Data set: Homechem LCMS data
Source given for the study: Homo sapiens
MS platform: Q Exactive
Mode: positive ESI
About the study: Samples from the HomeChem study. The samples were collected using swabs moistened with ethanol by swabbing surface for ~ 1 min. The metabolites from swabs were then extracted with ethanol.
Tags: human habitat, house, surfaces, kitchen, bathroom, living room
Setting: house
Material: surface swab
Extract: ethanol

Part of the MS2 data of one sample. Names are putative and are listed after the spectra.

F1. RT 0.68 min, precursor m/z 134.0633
78.0009(9) CH4NOS+ (C4H8 lost)
88.0216(201) C3H6NS+ (C2H6O lost)
105.0243(12)
106.0321(131) C3H8NOS+ (C2H4 lost)
106.0650(6)
115.9642(9)
116.0529(91) C5H10NS+ (H2O lost)
134.0633(999) precursor
F2. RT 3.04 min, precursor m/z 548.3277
87.0442(112) C4H7O2+
89.0597(999) C4H9O2+
107.0703(29)
117.0549(33)
117.0911(26)
131.0704(22)
133.0858(472) C6H13O3+
161.0802(25)
177.1122(136) C8H17O4+
205.1064(89) C9H17O5+
503.3043(72) C22H47O12+ (CH3NO lost)
531.3011(39)
548.3273(23) precursor
F3. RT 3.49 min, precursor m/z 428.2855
87.0441(249) C4H7O2+
89.0597(999) C4H9O2+
107.0702(27)
131.0702(62) C6H11O3+
133.0859(392) C6H13O3+
175.0963(32)
177.1119(97) C8H17O4+
428.2864(21) precursor
F4. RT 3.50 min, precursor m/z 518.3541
87.0441(82) C4H7O2+
87.0805(187) C5H11O+
89.0598(999) C4H9O2+
103.0385(33)
117.0907(34) C6H13O2+
127.0386(35)
131.1066(251) C7H15O2+
133.0859(405) C6H13O3+
149.0970(38)
175.1321(50) C9H19O3+
177.1125(106) C8H17O4+
286.1198(32)
338.2953(34)
438.9607(37)
501.3237(83)
518.3507(54) precursor
F5. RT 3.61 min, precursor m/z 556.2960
83.0492(61) C5H7O+
89.0596(52) C4H9O2+
101.0597(33)
111.0441(217) C6H7O2+
127.0755(32)
129.0548(58) C6H9O3+
155.0702(999) C8H11O3+
173.0807(499) C8H13O4+
199.0965(47) C10H15O4+
217.1071(767) C10H17O5+
261.1336(211) C12H21O6+
345.1559(23)
389.1796(74)
433.2067(433)
477.2324(54) C22H37O11+ (C2H9NO2 lost)
F6. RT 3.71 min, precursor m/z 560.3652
87.0441(395) C4H7O2+
89.0598(999) C4H9O2+
99.0437(49) C5H7O2+
99.0647(41)
114.8432(46)
115.8735(39)
125.0959(56) C8H13O+
131.0704(60) C6H11O3+
133.0862(269) C6H13O3+
133.1013(40) C10H13+
143.1065(41) C8H15O2+
177.1124(41) C8H17O4+
228.8596(44)
509.8120(50)
F7. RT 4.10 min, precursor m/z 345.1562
83.0493(151) C5H7O+
83.0857(28)
95.0857(23)
99.0440(28)
101.0598(57) C5H9O2+
107.0858(22)
109.0650(26)
109.1014(20)
111.0440(237) C6H7O2+
111.0805(31)
113.0600(32)
127.0752(72) C7H11O2+
129.0545(80) C6H9O3+
131.0490(34)
149.0964(26)
155.0702(999) C8H11O3+
173.0808(718) C8H13O4+
191.0705(63)
217.1070(292) C10H17O5+
285.1110(27)
295.0980(23)
313.1071(114)
345.1568(451) precursor
F8. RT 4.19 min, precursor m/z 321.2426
79.0544(160) C6H7+
81.0700(269) C6H9+
83.0856(59) C6H11+
85.1012(95)
91.0543(146) C7H7+
93.0699(233) C7H9+
95.0492(100) C6H7O+
95.0855(241) C7H11+
99.0440(198)
99.0802(135) C6H11O+
105.0697(116) C8H9+
107.0854(180) C8H11+
109.0646(104) C7H9O+
109.1014(151) C8H13+
111.0805(233) C7H11O+
113.0960(60) C7H13O+
119.0854(147) C9H11+
121.1010(141) C9H13+
123.0804(81) C8H11O+
131.0854(63) C10H11+
133.1009(168) C10H13+
135.1170(124) C10H15+
137.0961(62) C9H13O+
145.1011(79) C11H13+
147.1169(117) C11H15+
149.0963(63) C10H13O+
151.1116(99) C10H15O+
157.1223(89)
161.0961(71)
161.1326(71) C12H17+
165.1272(85) C11H17O+
167.1064(76) C10H15O2+
175.1481(64) C13H19+
259.2052(94) C18H27O+ (C2H6O2 lost)
277.2167(86) C18H29O2+ (C2H4O lost)
321.2426(999) precursor
F9. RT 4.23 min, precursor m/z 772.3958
83.0493(59) C5H7O+
89.0596(27)
101.0599(25)
111.0439(161) C6H7O2+
127.0753(38)
129.0543(40) C6H9O3+
155.0702(999) C8H11O3+
173.0807(298) C8H13O4+
199.0960(33)
217.1072(351) C10H17O5+
261.1332(118) C12H21O6+
345.1552(22)
389.1806(70) C18H29O9+
433.2067(380) C20H33O10+
477.2343(74) C22H37O11+
649.3057(167)
693.3351(31)
F10. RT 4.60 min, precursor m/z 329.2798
84.0809(999) C5H10N+
129.1020(30) C6H13N2O+
130.0862(144) C6H12NO2+
147.1127(58) C6H15N2O2+
266.2476(117) C17H32NO+ (CH5NO2 lost)
329.2796(168) precursor
F11. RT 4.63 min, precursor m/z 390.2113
83.0493(46) C5H7O+
101.0597(67) C5H9O2+
111.0440(208) C6H7O2+
127.0752(23)
129.0547(150) C6H9O3+
147.0651(42) C6H11O4+
155.0702(491) C8H11O3+
173.0809(999) C8H13O4+
183.1014(37)
227.1274(70) C12H19O4+
245.1386(62) C12H21O5+
373.1855(664) C18H29O8+ (NH3 lost)
373.2328(32)
F12. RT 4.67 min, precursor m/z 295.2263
79.0543(323) C6H7+
81.0700(704) C6H9+
83.0857(285) C6H11+
91.0543(267) C7H7+
93.0698(878) C7H9+
95.0855(955) C7H11+
97.0648(309) C6H9O+
99.0441(550)
99.0805(400) C6H11O+
105.0698(323) C8H9+
107.0856(959) C8H11+
109.0649(382) C7H9O+
109.1011(699) C8H13+
111.0804(326) C7H11O+
119.0855(506) C9H11+
121.1011(999) C9H13+
123.0804(794) C8H11O+
125.0959(815) C8H13O+
133.1010(443) C10H13+
135.1167(639) C10H15+
137.0961(515) C9H13O+
139.1118(283) C9H15O+
145.1011(297) C11H13+
147.1173(305) C11H15+
149.1325(728) C11H17+
159.1169(246) C12H15+
161.1323(293) C12H17+
165.1271(271) C11H17O+
167.1430(274)
177.1637(417)
201.1645(341)
209.1180(372)
211.0759(387)
259.2052(303) C18H27O+ (2 H2O lost)
277.2159(927) C18H29O2+ (H2O lost)
295.2268(475) precursor
F13. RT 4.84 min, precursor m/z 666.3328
83.0494(57) C5H7O+
87.1088(20)
111.0441(127) C6H7O2+
127.0753(52) C7H11O2+
129.0546(25)
155.0702(999) C8H11O3+
164.2006(25)
173.0806(240) C8H13O4+
177.1978(24)
217.1071(250) C10H17O5+
389.1819(58) C18H29O9+
561.2465(25)
605.2797(61) C28H45O14+ (C2H7NO lost)
649.3074(517) C30H49O15+ (NH3 lost)
649.4075(22)
F14. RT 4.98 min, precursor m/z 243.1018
95.0491(23)
105.0335(307) C7H5O+
165.0546(999) C9H9O3+ (C6H6 lost)
243.1016(481) precursor
F15. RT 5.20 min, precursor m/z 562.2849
79.0543(22)
83.0492(100) C5H7O+
83.0856(42) C6H11+
95.0854(75) C7H11+
97.1010(71) C7H13+
101.0598(99) C5H9O2+
107.0856(32)
109.0646(21)
109.1011(26)
111.0440(241) C6H7O2+
125.0962(94) C8H13O+
127.0755(34)
129.0546(106) C6H9O3+
147.0642(51) C6H11O4+
149.0232(35)
155.0703(502) C8H11O3+
173.0808(999) C8H13O4+
183.1015(33)
186.8363(22)
189.1122(47) C9H17O4+
201.1127(66) C10H17O4+
217.1075(83) C10H17O5+
227.1277(92) C12H19O4+
237.8826(22)
238.2357(27)
243.2615(21)
245.1386(24)
345.1543(219) C16H25O8+
385.2213(51) C20H33O7+
387.2321(27)
527.3251(27)
545.2591(402) C26H41O12+ (NH3 lost)
560.7234(28)
F16. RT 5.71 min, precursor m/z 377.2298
81.0699(166) C6H9+
81.8821(44)
83.0494(45) C5H7O+
85.0648(72) C5H9O+
89.0343(44)
91.0542(66) C7H7+
93.0698(165) C7H9+
95.0856(182) C7H11+
97.0648(175) C6H9O+
99.0441(104) C5H7O2+
103.0475(44)
105.0698(87) C8H9+
107.0854(135) C8H11+
109.0647(89) C7H9O+
109.1011(152) C8H13+
117.0704(52) C9H9+
119.0852(77) C9H11+
121.1009(91) C9H13+
123.0804(81) C8H11O+
125.0961(140) C8H13O+
127.0757(70) C7H11O2+
127.1121(54) C8H15O+
131.0852(71) C10H11+
133.1010(94) C10H13+
135.1170(101) C10H15+
145.1016(85) C11H13+
163.1113(71) C11H15O+
205.1221(84) C13H17O2+
237.8259(49)
249.1461(101) C13H22NaO3+
267.1571(267) C13H24NaO4+
359.2590(123)
377.2292(999) precursor
F17. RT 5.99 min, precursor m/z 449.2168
83.0493(97) C5H7O+
101.0597(289) C5H9O2+
111.0440(628) C6H7O2+
129.0545(519) C6H9O3+
133.1010(24)
147.0651(239) C6H11O4+
149.0233(143) C8H5O3+
151.1116(28)
179.1064(60) C11H15O2+
197.1171(88) C11H17O3+
215.1278(319) C11H19O4+
283.1901(29)
301.2008(999) C16H29O5+
449.2133(160) precursor
F18. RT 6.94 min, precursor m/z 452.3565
83.0855(30)
85.1013(143) C6H13+
87.0442(999) C4H7O2+
89.0598(639) C4H9O2+
99.1170(21)
133.0859(239) C6H13O3+
151.0961(25)
177.1120(50) C8H17O4+
195.1228(41) C8H19O5+
239.1488(72) C10H23O6+
435.3690(144)

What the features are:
F1 (134.0633): Ion C5H12NOS+, likely [M+H]+ of C5H11NOS; structure open.
F2 (548.3277): Ion C23H50NO13+, likely [M+NH4]+ of C23H46O13; structure open. Class: Carboxylic acids and derivatives.
Possible structures for C23H46O13 [M+NH4]+ (probability): O=C(O)CCOCCOCCOCCOCCOCCOCCOCCOCCOCCOCCO 0.20; COC(=O)COCCOCCOCCOCCOCCOCCOCCOCCOCCOCCO 0.12; O=COCCOCCOCCOCCOCCOCCOCCOCCOCCOCCOCCO (in silico) 0.11; something else 0.57
F3 (428.2855): Ion C19H42NO9+, likely [M+NH4]+ of C19H38O9; structure open.
F4 (518.3541): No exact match. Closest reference: dodecaethylene glycol, OCCOCCOCCOCCOCCOCCOCCOCCOCCOCCOCCOCCO ([M+NH4]+ 564.3590), shifted by -46.0055 (-CH2O2). Ion C23H52NO11+, neutral C23H48O11. The formula is firmer than the structure.
F5 (556.2960): Ion C24H46NO13+, likely [M+NH4]+ of C24H42O13; structure open. Class: Carboxylic acids and derivatives.
Possible structures for C24H42O13 [M+NH4]+ (probability): O=C(CCCCC(=O)OCCOCCOC(=O)CCCCC(=O)OCCOCCO)OCCOCCO (in silico) 0.18; something else 0.82
F6 (560.3652): Ion C25H54NO12+, likely [M+NH4]+ of C25H50O12; structure open. Class: Organooxygen compounds.
Possible structures for C25H50O12 [M+NH4]+ (probability): C=CCOCCOCCOCCOCCOCCOCCOCCOCCOCCOCCOCCO 0.44; CC(C)(C)OC(=O)CCOCCOCCOCCOCCOCCOCCOCCOCCOCCO 0.05; C=C(C)OCCOCCOCCOCCOCCOCCOCCOCCOCCOCCOCCO (in silico) 0.03; something else 0.48
F7 (345.1562): Ion formula C16H25O8+; adduct and structure open.
F8 (321.2426): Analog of FA 18:4; mass difference +44.0262, +C2H4O. Likely C20H32O3, observed as [M+H]+. Treat the relationship as a lead only.
F9 (772.3958): Ion C34H62NO18+, likely [M+NH4]+ of C34H58O18; structure open.
F10 (329.2798): Putatively Lauroyl Lysine (C18H36N2O3, [M+H]+): N(CCCCC(N)C(=O)O)C(=O)CCCCCCCCCCC Chain isomers are possible. Belongs to Carboxylic acids and derivatives.
F11 (390.2113): Ion C18H32NO8+, likely [M+NH4]+ of C18H28O8; structure open. Class: Carboxylic acids and derivatives.
Possible structures for C18H28O8 [M+NH4]+ (probability): O=C1CCCCC(=O)OCCOC(=O)CCCCC(=O)OCCCCO1 (in silico) 0.11; something else 0.89
F12 (295.2263): Level 3: related to the [M+H]+ ion of 8-[3-oxo-2-[(E)-pent-2-enyl]cyclopenten-1-yl]octanoic acid, CCC=CCC1=C(CCCCCCCC(=O)O)CCC1=O, with +H2 (+2.0157 Da). So [M+H]+ of C18H30O3. The link is tentative.
F13 (666.3328): Ion C30H52NO15+, likely [M+NH4]+ of C30H48O15; structure open. Class: Carboxylic acids and derivatives.
Possible structures for C30H48O15 [M+NH4]+ (probability): O=C1CCCCC(=O)OCCOCCOC(=O)CCCCC(=O)OCCOCCOC(=O)CCCCC(=O)OCCOCCO1 (in silico) 0.21; something else 0.79
F14 (243.1018): Ion C15H15O3+, likely [M+H]+ of C15H14O3; structure open. Class: Benzene and substituted derivatives.
F15 (562.2849): Ion C26H44NO12+, likely [M+NH4]+ of C26H40O12; structure open.
F16 (377.2298): Ion formula C20H34NaO5+; adduct and structure open. This ion alone may not settle the call.
F17 (449.2168): Ion formula probably C24H33O8+.
F18 (452.3565): Ion C23H50NO7+, likely [M+NH4]+ of C23H46O7; structure open.
Possible structures for C23H46O7 [M+NH4]+ (probability): CCCCCCCCCCCOCCOCCOCCOCCOCCC(=O)OC (in silico) 0.16; something else 0.84
